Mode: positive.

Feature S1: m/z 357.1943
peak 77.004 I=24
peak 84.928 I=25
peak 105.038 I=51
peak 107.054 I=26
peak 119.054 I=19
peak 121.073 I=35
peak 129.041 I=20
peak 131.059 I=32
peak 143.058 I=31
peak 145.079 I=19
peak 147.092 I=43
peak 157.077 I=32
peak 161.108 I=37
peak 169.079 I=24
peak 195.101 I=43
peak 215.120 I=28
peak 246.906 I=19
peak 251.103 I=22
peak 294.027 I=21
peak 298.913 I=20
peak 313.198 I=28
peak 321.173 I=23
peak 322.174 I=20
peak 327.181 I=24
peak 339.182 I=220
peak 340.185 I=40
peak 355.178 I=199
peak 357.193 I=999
The ion is best explained as C17H30N2O4P+. tR 1.6 min.
Assigned peaks: m/z 143.058 C2H12N2O3P+; m/z 147.092 C9H11N2+; m/z 161.108 C10H13N2+ (loss of C7H17O4P); m/z 339.182 C17H28N2O3P+ (loss of H2O); m/z 357.193 precursor

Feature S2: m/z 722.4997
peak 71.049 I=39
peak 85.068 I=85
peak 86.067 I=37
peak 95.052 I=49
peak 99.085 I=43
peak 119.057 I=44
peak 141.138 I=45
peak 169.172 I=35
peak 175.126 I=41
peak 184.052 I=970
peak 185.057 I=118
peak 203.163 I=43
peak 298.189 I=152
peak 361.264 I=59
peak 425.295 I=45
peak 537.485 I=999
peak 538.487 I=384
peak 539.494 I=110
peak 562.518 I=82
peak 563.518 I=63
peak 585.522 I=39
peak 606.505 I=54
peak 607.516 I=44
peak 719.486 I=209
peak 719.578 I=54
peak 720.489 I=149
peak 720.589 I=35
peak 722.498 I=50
phosphatidylserine; PS 31:0; C37H72NO10P; [M+H]+. tR 8.6 min.
Assigned peaks: m/z 562.518 C36H68NO3+ (loss of CH5O7P); m/z 722.498 precursor

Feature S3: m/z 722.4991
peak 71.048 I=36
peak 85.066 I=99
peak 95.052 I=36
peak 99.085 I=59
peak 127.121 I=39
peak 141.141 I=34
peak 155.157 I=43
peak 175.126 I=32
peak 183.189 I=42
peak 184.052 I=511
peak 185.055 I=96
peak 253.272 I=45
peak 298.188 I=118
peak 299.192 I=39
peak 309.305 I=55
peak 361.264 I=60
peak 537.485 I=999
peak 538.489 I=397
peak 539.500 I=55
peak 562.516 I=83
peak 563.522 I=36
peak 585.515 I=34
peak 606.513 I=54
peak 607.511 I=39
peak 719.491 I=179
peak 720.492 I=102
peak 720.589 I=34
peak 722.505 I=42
[M+H]+ of PS 31:0, C37H72NO10P (rule-based lipid annotation). tR 8.6 min.

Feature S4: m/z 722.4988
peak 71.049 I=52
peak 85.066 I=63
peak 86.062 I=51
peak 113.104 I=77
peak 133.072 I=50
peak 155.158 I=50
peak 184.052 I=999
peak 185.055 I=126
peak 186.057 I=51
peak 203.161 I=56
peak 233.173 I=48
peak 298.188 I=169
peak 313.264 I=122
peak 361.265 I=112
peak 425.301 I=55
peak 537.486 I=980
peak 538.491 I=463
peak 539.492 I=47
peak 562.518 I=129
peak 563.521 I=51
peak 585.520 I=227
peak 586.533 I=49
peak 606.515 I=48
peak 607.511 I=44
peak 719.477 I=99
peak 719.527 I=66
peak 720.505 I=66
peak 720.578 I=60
Lipid: PS 31:0 (C37H72NO10P, [M+H]+). tR 8.7 min.
Assigned peaks: m/z 71.049 C4H7O+; m/z 85.066 C5H9O+; m/z 537.486 C34H65O4+ (loss of C3H8NO6P); m/z 562.518 C36H68NO3+ (loss of CH5O7P)

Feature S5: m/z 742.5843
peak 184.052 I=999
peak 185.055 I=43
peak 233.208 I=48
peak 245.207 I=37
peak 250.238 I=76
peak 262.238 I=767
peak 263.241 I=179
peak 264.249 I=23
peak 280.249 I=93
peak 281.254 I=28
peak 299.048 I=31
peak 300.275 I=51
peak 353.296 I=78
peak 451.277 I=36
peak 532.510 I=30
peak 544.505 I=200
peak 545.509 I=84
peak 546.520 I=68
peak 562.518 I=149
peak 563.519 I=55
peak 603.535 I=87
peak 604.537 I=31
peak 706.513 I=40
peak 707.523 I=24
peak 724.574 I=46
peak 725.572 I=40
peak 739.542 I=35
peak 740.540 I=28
Lipid HexCer 36:2;O3 (C42H79NO9, [M+H]+); chains and positions are not fixed. tR 9.7 min.
Assigned peaks: m/z 184.052 C12H8O2+•; m/z 262.238 C14H32NO3+; m/z 562.518 C36H68NO3+ (loss of C6H12O6); m/z 603.535 C39H71O4+ (loss of C3H9NO5); m/z 724.574 C42H78NO8+ (loss of H2O)

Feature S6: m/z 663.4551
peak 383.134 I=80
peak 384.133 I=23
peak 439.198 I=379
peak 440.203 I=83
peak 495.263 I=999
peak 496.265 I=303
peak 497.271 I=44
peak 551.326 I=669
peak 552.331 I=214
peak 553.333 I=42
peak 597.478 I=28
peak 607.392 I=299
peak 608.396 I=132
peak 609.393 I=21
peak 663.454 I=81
[M+H]+ of Tris(2,4-di-tert-butylphenyl)phosphate (C42H63O4P); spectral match. CC(C)(C)c1ccc(OP(=O)(Oc2ccc(C(C)(C)C)cc2C(C)(C)C)Oc2ccc(C(C)(C)C)cc2C(C)(C)C)c(C(C)(C)C)c1. Belongs to Organic acids and derivatives / Organic phosphoric acids and derivatives. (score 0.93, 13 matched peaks). tR 11.0 min.
Assigned peaks: m/z 551.326 C34H48O4P+ (loss of C8H16); m/z 607.392 C38H56O4P+ (loss of C4H8); m/z 663.454 precursor

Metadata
Source: Sarcophyton glaucum
MS platform: maXis
Latitude and longitude as deposited: 7.54 N, 134.47 E
Extract: dichloromethane-methanol (1:1)
Material: soft coral tissue, dried
Genotype: clade F
Method: C18 reverse phase, ESI positive, maXis
Project: Sarcophyton coral samples from Palau
